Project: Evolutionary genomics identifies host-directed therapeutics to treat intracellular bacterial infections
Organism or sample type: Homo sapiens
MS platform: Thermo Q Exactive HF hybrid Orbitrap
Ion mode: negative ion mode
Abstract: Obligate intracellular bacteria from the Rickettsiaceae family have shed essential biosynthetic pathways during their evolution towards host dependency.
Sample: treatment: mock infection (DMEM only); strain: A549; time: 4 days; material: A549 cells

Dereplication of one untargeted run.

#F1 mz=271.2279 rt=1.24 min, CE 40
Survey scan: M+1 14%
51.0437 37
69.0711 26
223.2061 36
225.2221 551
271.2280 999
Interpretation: Ion formula C16H31O3-; adduct and structure open. Likely class: Fatty Acyls.

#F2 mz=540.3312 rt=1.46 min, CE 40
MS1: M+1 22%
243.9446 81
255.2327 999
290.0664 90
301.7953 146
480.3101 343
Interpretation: Peaks explained: 480.3101 C23H47NO7P-, 255.2327 C16H31O2-. Fragments are those of a lysophosphatidylcholine. Mass fits LPC 16:0, C24H50NO7P, as [M+HCOO]-.

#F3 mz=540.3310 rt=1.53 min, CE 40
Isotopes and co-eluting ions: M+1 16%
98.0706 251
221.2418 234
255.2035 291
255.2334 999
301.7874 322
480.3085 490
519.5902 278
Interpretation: Assigned ions: 480.3085 C23H47NO7P-, 255.2334 C16H31O2-. Fragments are those of a lysophosphatidylcholine. Mass fits LPC 16:0, C24H50NO7P, as [M+HCOO]-. Branching and the place of the chain on the backbone are not determined.

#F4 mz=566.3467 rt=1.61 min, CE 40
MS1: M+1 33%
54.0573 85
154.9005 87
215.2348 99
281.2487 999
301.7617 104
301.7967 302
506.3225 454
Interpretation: Fragments are those of a lysophosphatidylcholine. Mass fits LPC 18:1, C26H52NO7P, as [M+HCOO]-. The chain is known only by its carbons and double bonds.

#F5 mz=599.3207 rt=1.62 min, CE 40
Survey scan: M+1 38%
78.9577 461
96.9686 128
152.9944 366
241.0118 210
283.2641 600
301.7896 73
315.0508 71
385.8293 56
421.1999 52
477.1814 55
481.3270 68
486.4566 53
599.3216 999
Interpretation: Assigned ions: 283.2641 C18H35O2-, 241.0118 C6H10O8P-. Lipid: LPI 18:0 (C27H53O12P, [M-H]-).
